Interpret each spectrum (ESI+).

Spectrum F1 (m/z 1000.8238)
{91.0538: 95 C7H7+ / 93.0695: 74 C7H9+ / 95.0851: 97 C7H11+ / 105.0694: 79 C8H9+ / 107.0850: 65 C8H11+ / 109.1006: 68 C8H13+ / 117.0694: 67 C9H9+ / 119.0849: 81 C9H11+ / 121.1005: 69 C9H13+ / 131.0847: 100 C10H11+ / 133.1004: 75 C10H13+ / 135.1159: 55 C10H15+ / 145.1004: 68 C11H13+ / 653.5450: 82 C43H73O4+}
Which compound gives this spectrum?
[M+NH4]+ of TG 62:10, C65H106O6 (rule-based lipid annotation). Elutes at 69.7 min.

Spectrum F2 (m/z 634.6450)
{97.1008: 5 / 264.2675: 15 C18H34N+ / 265.2708: 19 / 266.2738: 6 / 268.2986: 100 C18H38N+ / 286.3088: 4 C18H40NO+ / 616.6360: 10 C42H82NO+}
What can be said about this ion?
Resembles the [M+H-H2O]+ spectrum of Cer 42:2;O2 (m/z 630.6184); the precursor differs by +H4. That gives C42H84NO2+. Probably four more hydrogens; the site is not known. The link is tentative. Elutes at 64.2 min.

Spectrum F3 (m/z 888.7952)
{95.0852: 24 C7H11+ / 97.1009: 13 C7H13+ / 109.1008: 18 C8H13+ / 121.1007: 12 C9H13+ / 123.1163: 10 C9H15+ / 135.1162: 12 C10H15+ / 149.1317: 7 C11H17+ / 263.2358: 8 C18H31O+ / 265.2513: 18 C18H33O+ / 575.4995: 8 C37H67O4+ / 589.5165: 100 C38H69O4+ / 591.5320: 45 C38H71O4+ / 601.5157: 43 C39H69O4+ / 603.5311: 28 C39H71O4+}
What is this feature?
[M+NH4]+ of TG 53:3, C56H102O6 (rule-based lipid annotation). Elutes at 70.2 min.

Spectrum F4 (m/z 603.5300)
{93.0696: 24 C7H9+ / 95.0853: 100 C7H11+ / 97.1009: 46 C7H13+ / 107.0852: 22 C8H11+ / 109.1008: 67 C8H13+ / 111.1164: 22 C8H15+ / 121.1007: 59 C9H13+ / 123.1163: 31 C9H15+ / 135.1163: 56 C10H15+ / 137.1319: 14 C10H17+ / 149.1319: 31 C11H17+ / 247.2409: 19 C18H31+ / 265.2516: 36 C18H33O+ / 603.5301: 96 C39H71O4+ (precursor)}
What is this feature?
Composition C39H71O4+; not identified further. Elutes at 70.1 min.

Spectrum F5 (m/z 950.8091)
{91.0540: 33 C7H7+ / 93.0695: 35 C7H9+ / 95.0851: 77 C7H11+ / 109.1005: 50 C8H13+ / 121.1005: 52 C9H13+ / 131.0844: 33 C10H11+ / 135.1162: 48 C10H15+ / 145.1003: 32 C11H13+ / 313.2502: 31 C22H33O+ / 339.2871: 31 C21H39O3+ / 601.5150: 50 C39H69O4+ / 603.5306: 79 C39H71O4+ / 651.5316: 100 C43H71O4+ / 653.5468: 42 C43H73O4+}
What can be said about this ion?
[M+NH4]+ of TG 58:7, C61H104O6 (rule-based lipid annotation). Only the total of carbons and double bonds is known. Elutes at 69.8 min.

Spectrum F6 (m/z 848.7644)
{95.0851: 18 C7H11+ / 97.1008: 6 C7H13+ / 109.1007: 13 C8H13+ / 121.1005: 6 C9H13+ / 123.1161: 9 C9H15+ / 137.1319: 6 C10H17+ / 239.2356: 10 C16H31O+ / 263.2359: 7 C18H31O+ / 313.2722: 5 C19H37O3+ / 549.4844: 30 C35H65O4+ / 551.4996: 48 C35H67O4+ / 575.5001: 100 C37H67O4+ / 577.5148: 21 C37H69O4+ / 603.5314: 6 C39H71O4+}
Best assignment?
[M+NH4]+ of TG 50:2, C53H98O6 (rule-based lipid annotation). Sum composition; the individual chains are not resolved. Elutes at 69.9 min.

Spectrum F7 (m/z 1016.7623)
{91.0539: 100 C7H7+ / 93.0695: 55 C7H9+ / 95.0851: 36 C7H11+ / 105.0694: 75 C8H9+ / 107.0850: 30 C8H11+ / 117.0693: 45 C9H9+ / 119.0849: 80 C9H11+ / 121.1005: 31 C9H13+ / 129.0690: 27 C10H9+ / 131.0849: 69 C10H11+ / 133.1004: 52 C10H13+ / 145.1005: 42 C11H13+ / 203.1782: 36 C15H23+ / 385.2720: 31 C25H37O3+}
What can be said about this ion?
C67H102NO6+; most likely C67H98O6 as [M+NH4]+. No structure assigned. Likely class: Glycerolipids. Elutes at 66.7 min.

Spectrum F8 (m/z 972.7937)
{91.0538: 85 C7H7+ / 93.0695: 75 C7H9+ / 95.0851: 94 C7H11+ / 105.0694: 73 C8H9+ / 107.0849: 48 C8H11+ / 109.1006: 57 C8H13+ / 119.0848: 76 C9H11+ / 121.1006: 71 C9H13+ / 131.0847: 75 C10H11+ / 133.1003: 71 C10H13+ / 135.1160: 47 C10H15+ / 145.1002: 48 C11H13+ / 203.1780: 55 C15H23+ / 651.5318: 100 C43H71O4+}
What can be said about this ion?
triacylglycerol; TG 60:10; C63H102O6; [M+NH4]+. Only the total of carbons and double bonds is known. Elutes at 68.7 min.

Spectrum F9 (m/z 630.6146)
{250.2515: 12 C17H32N+ / 262.2516: 100 C18H32N+ / 280.2620: 19 C18H34NO+}
Annotation?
Composition C42H80NO2+; not identified further. Elutes at 62.9 min.

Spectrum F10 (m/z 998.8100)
{91.0538: 99 C7H7+ / 93.0695: 81 C7H9+ / 95.0851: 100 C7H11+ / 105.0693: 80 C8H9+ / 107.0850: 54 C8H11+ / 109.1007: 58 C8H13+ / 117.0694: 54 C9H9+ / 119.0849: 83 C9H11+ / 121.1005: 85 C9H13+ / 131.0848: 88 C10H11+ / 133.1004: 73 C10H13+ / 145.1003: 57 C11H13+ / 203.1780: 45 C15H23+ / 653.5418: 71}
What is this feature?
Tentative composition C65H108NO6+. Elutes at 68.9 min.

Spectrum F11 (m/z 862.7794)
{95.0851: 48 C7H11+ / 97.1006: 17 C7H13+ / 109.1005: 30 C8H13+ / 123.1160: 20 C9H15+ / 239.2356: 15 C16H31O+ / 263.2358: 15 C18H31O+ / 561.4850: 16 C36H65O4+ / 563.4995: 49 C36H67O4+ / 565.5153: 96 C36H69O4+ / 575.4995: 87 C37H67O4+ / 577.5148: 34 C37H69O4+ / 589.5151: 100 C38H69O4+ / 591.5320: 14 C38H71O4+ / 603.5325: 17 C39H71O4+}
Identity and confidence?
Level 3: TG 51:2 | C54H100O6 | [M+NH4]+. Only the total of carbons and double bonds is known. Elutes at 70.6 min.

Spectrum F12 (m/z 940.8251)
{91.0538: 37 C7H7+ / 95.0852: 71 C7H11+ / 97.1006: 33 C7H13+ / 109.1006: 49 C8H13+ / 119.0844: 30 C9H11+ / 121.1007: 37 C9H13+ / 131.0845: 30 C10H11+ / 133.1002: 35 C10H13+ / 203.1781: 50 C15H23+ / 269.2260: 26 C20H29+ / 339.2864: 30 C21H39O3+ / 591.5318: 26 C38H71O4+ / 619.5621: 100 C40H75O4+ / 641.5476: 26 C42H73O4+}
Best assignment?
C60H110NO6+; most likely C60H106O6 as [M+NH4]+. No structure assigned. Elutes at 71.0 min.

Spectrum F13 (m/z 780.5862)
{95.0850: 15 C7H11+ / 120.9655: 32 / 121.1006: 16 C9H13+ / 146.9809: 43 / 164.0072: 52 / 184.0721: 54 C5H15NO4P+ / 361.2716: 23 C23H37O3+ / 389.3028: 100 C25H41O3+ / 392.2899: 19 C20H43NO4P+ / 597.4810: 22 C32H70O7P+ / 617.5828: 17 C41H77O3+ / 655.6140: 33 / 656.6191: 18 / 737.5403: 41}
What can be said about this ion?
Composition C45H83NO7P+; not identified further. Likely class: Glycerophospholipids. Elutes at 62.5 min.

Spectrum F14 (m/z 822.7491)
{95.0850: 17 C7H11+ / 97.1007: 6 C7H13+ / 109.1006: 12 C8H13+ / 121.1005: 5 C9H13+ / 123.1160: 8 C9H15+ / 135.1159: 6 C10H15+ / 137.1316: 5 C10H17+ / 237.2196: 6 C16H29O+ / 239.2354: 11 C16H31O+ / 313.2719: 5 C19H37O3+ / 523.4683: 29 C33H63O4+ / 549.4839: 100 C35H65O4+ / 551.4993: 44 C35H67O4+ / 577.5146: 29 C37H69O4+}
Annotation?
[M+NH4]+ of TG 48:1, C51H96O6 (rule-based lipid annotation). Elutes at 69.9 min.

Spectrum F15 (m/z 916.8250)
{95.0852: 18 C7H11+ / 97.1008: 10 C7H13+ / 109.1007: 12 C8H13+ / 121.1006: 11 C9H13+ / 123.1162: 7 C9H15+ / 135.1161: 11 C10H15+ / 149.1317: 7 C11H17+ / 247.2406: 6 C18H31+ / 265.2511: 18 C18H33O+ / 279.2664: 7 C19H35O+ / 601.5159: 12 C39H69O4+ / 603.5309: 49 C39H71O4+ / 617.5466: 100 C40H73O4+ / 619.5625: 13 C40H75O4+}
Identity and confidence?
Lipid: TG 55:3 (C58H106O6, [M+NH4]+). Sum composition; the individual chains are not resolved. Elutes at 71.0 min.

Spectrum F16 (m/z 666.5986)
{100.1116: 8 / 184.0715: 12 C9H12O4+• / 280.2627: 5 C18H34NO+ / 298.2724: 7 C18H36NO2+ / 309.2759: 6 C20H37O2+ / 311.2922: 100 C20H39O2+ / 316.2821: 5 C18H38NO3+ / 422.3988: 4 C27H52NO2+ / 497.2698: 11 / 498.2738: 8 / 542.4896: 7 / 554.3377: 4 / 648.6250: 12}
What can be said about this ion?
Tentative composition C41H80NO5+. Elutes at 61.9 min.

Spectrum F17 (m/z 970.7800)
{91.0538: 76 C7H7+ / 93.0694: 70 C7H9+ / 95.0851: 88 C7H11+ / 105.0693: 66 C8H9+ / 107.0851: 47 C8H11+ / 109.1005: 49 C8H13+ / 117.0692: 56 C9H9+ / 119.0849: 81 C9H11+ / 121.1004: 67 C9H13+ / 131.0848: 65 C10H11+ / 133.1003: 68 C10H13+ / 135.1160: 38 C10H15+ / 145.1003: 45 C11H13+ / 625.5131: 100 C41H69O4+}
Best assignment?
triacylglycerol; TG 60:11; C63H100O6; [M+NH4]+. Elutes at 68.1 min.

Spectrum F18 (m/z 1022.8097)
{91.0538: 100 C7H7+ / 93.0694: 64 C7H9+ / 95.0851: 72 C7H11+ / 105.0694: 68 C8H9+ / 107.0849: 52 C8H11+ / 109.1006: 36 C8H13+ / 117.0693: 48 C9H9+ / 119.0848: 83 C9H11+ / 121.1005: 68 C9H13+ / 131.0847: 72 C10H11+ / 133.1003: 55 C10H13+ / 135.1160: 34 C10H15+ / 145.1003: 52 C11H13+ / 677.5452: 70 C45H73O4+}
Identity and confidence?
Tentative composition C67H108NO6+. Elutes at 68.6 min.

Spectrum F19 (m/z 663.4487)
{439.2005: 17 C26H32O4P+ / 495.2629: 100 C30H40O4P+ / 551.3247: 51 C34H48O4P+ / 607.3875: 11 C38H56O4P+}
Best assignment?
[M+H]+, C42H63O4P, CC(C)(C)c1ccc(OP(=O)(Oc2ccc(C(C)(C)C)cc2C(C)(C)C)Oc2ccc(C(C)(C)C)cc2C(C)(C)C)c(C(C)(C)C)c1, Tris(2,4-di-tert-butylphenyl)phosphate [level 2]. Elutes at 65.0 min.

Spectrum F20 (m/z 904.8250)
{95.0852: 17 C7H11+ / 97.1008: 9 C7H13+ / 109.1007: 12 C8H13+ / 111.1163: 5 C8H15+ / 121.1006: 8 C9H13+ / 123.1162: 6 C9H15+ / 135.1161: 8 C10H15+ / 149.1316: 5 C11H17+ / 247.2405: 5 C18H31+ / 265.2511: 19 C18H33O+ / 577.5153: 23 C37H69O4+ / 603.5309: 44 C39H71O4+ / 605.5467: 100 C39H73O4+ / 631.5615: 21 C41H75O4+}
Which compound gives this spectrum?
Lipid: TG 54:2 (C57H106O6, [M+NH4]+). Elutes at 71.3 min.

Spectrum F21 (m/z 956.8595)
{91.0536: 48 C7H7+ / 93.0694: 30 C7H9+ / 95.0850: 100 C7H11+ / 97.1009: 28 C7H13+ / 105.0690: 24 C8H9+ / 107.0850: 28 C8H11+ / 109.1007: 34 C8H13+ / 119.0844: 27 C9H11+ / 121.1007: 52 C9H13+ / 131.0850: 22 C10H11+ / 135.1162: 30 C10H15+ / 604.5357: 31 / 652.5398: 36 / 674.5121: 50}
Annotation?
Tentative composition C61H114NO6+. Elutes at 69.9 min.

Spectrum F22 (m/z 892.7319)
{91.0540: 42 C7H7+ / 93.0696: 54 C7H9+ / 95.0853: 87 C7H11+ / 105.0695: 38 C8H9+ / 107.0852: 42 C8H11+ / 109.1008: 50 C8H13+ / 119.0851: 50 C9H11+ / 121.1007: 64 C9H13+ / 133.1006: 49 C10H13+ / 135.1163: 49 C10H15+ / 184.0723: 57 / 337.2721: 62 C21H37O3+ / 571.4699: 71 C37H63O4+ / 573.4849: 100 C37H65O4+}
Identity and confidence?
Level 3: TG 54:8 | C57H94O6 | [M+NH4]+. Only the total of carbons and double bonds is known. Elutes at 67.1 min.

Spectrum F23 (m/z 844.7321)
{95.0852: 25 C7H11+ / 109.1007: 19 C8H13+ / 121.1005: 13 C9H13+ / 123.1162: 14 C9H15+ / 135.1161: 14 C10H15+ / 137.1318: 9 C10H17+ / 184.0722: 60 / 237.2199: 11 C16H29O+ / 263.2356: 16 C18H31O+ / 545.4531: 13 C35H61O4+ / 547.4686: 100 C35H63O4+ / 573.4842: 73 C37H65O4+ / 599.4998: 27 C39H67O4+ / 601.5151: 10 C39H69O4+}
Identity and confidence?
[M+NH4]+ of TG 50:4, C53H94O6 (rule-based lipid annotation). Sum composition; the individual chains are not resolved. Elutes at 68.0 min.

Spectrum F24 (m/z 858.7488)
{93.0695: 26 C7H9+ / 95.0851: 100 C7H11+ / 97.1007: 24 C7H13+ / 107.0850: 25 C8H11+ / 109.1007: 62 C8H13+ / 121.1005: 43 C9H13+ / 123.1161: 42 C9H15+ / 133.1004: 17 C10H13+ / 135.1160: 36 C10H15+ / 137.1317: 18 C10H17+ / 149.1316: 21 C11H17+ / 263.2352: 25 C18H31O+ / 561.4844: 68 C36H65O4+ / 599.4996: 21 C39H67O4+}
Which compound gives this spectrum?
[M+NH4]+ of TG 51:4, C54H96O6 (rule-based lipid annotation). Elutes at 68.6 min.

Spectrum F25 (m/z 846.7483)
{95.0851: 35 C7H11+ / 97.1007: 12 C7H13+ / 109.1006: 23 C8H13+ / 121.1005: 19 C9H13+ / 123.1161: 18 C9H15+ / 135.1160: 17 C10H15+ / 237.2197: 13 C16H29O+ / 239.2353: 12 C16H31O+ / 263.2352: 16 C18H31O+ / 547.4680: 42 C35H63O4+ / 549.4839: 100 C35H65O4+ / 573.4836: 83 C37H65O4+ / 575.4994: 96 C37H67O4+ / 601.5144: 25 C39H69O4+}
Identity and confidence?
triacylglycerol; TG 50:3; C53H96O6; [M+NH4]+. Elutes at 69.1 min.

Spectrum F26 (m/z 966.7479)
{91.0539: 100 C7H7+ / 93.0695: 71 C7H9+ / 95.0852: 88 C7H11+ / 105.0694: 72 C8H9+ / 107.0851: 51 C8H11+ / 117.0694: 72 C9H9+ / 119.0849: 86 C9H11+ / 121.1006: 55 C9H13+ / 131.0849: 92 C10H11+ / 133.1005: 68 C10H13+ / 145.1005: 74 C11H13+ / 201.1624: 62 C15H21+ / 337.2720: 76 C21H37O3+ / 647.5001: 72 C43H67O4+}
What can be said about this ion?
C63H100NO6+; most likely C63H96O6 as [M+NH4]+. No structure assigned. Elutes at 66.5 min.

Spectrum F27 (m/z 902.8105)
{95.0851: 31 C7H11+ / 97.1007: 13 C7H13+ / 109.1006: 20 C8H13+ / 111.1162: 8 C8H15+ / 121.1006: 14 C9H13+ / 123.1161: 12 C9H15+ / 135.1160: 12 C10H15+ / 263.2354: 10 C18H31O+ / 265.2508: 18 C18H33O+ / 579.5306: 11 C37H71O4+ / 601.5151: 70 C39H69O4+ / 603.5305: 100 C39H71O4+ / 605.5464: 59 C39H73O4+ / 629.5457: 14 C41H73O4+}
What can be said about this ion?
Lipid: TG 54:3 (C57H104O6, [M+NH4]+). Only the total of carbons and double bonds is known. Elutes at 71.1 min.

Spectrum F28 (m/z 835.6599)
{146.9810: 13 C2H5NaO4P+ / 652.5964: 100 C42H79NNaO2+ / 776.5875: 28 C44H84NNaO6P+}
Best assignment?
[M+Na]+ of SM 42:2;O2, C47H93N2O6P. Elutes at 62.8 min.

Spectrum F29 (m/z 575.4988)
{93.0696: 21 C7H9+ / 95.0852: 100 C7H11+ / 97.1009: 31 C7H13+ / 107.0852: 18 C8H11+ / 109.1008: 65 C8H13+ / 111.1164: 12 C8H15+ / 121.1007: 41 C9H13+ / 123.1163: 39 C9H15+ / 135.1162: 35 C10H15+ / 137.1319: 21 C10H17+ / 149.1318: 19 C11H17+ / 163.1473: 12 C12H19+ / 263.2357: 22 C18H31O+ / 575.5007: 81 C37H67O4+ (precursor)}
Annotation?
Composition C37H67O4+; not identified further. Likely class: Glycerolipids. Elutes at 69.8 min.

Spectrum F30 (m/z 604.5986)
{252.2672: 13 C17H34N+ / 264.2672: 100 C18H34N+ / 282.2777: 21 C18H36NO+}
What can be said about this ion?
Fragments are those of a ceramide. Mass fits Cer 18:1;O2/22:0, C40H79NO3, as [M+H-H2O]+. Elutes at 62.0 min.

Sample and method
Organism: Mus musculus
MS platform: LTQ Orbitrap Velos
Study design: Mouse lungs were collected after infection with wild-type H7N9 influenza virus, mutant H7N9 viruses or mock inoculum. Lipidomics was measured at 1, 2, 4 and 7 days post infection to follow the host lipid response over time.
Material: lung
Method: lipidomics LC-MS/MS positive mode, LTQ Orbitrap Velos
Time: 7 days
Data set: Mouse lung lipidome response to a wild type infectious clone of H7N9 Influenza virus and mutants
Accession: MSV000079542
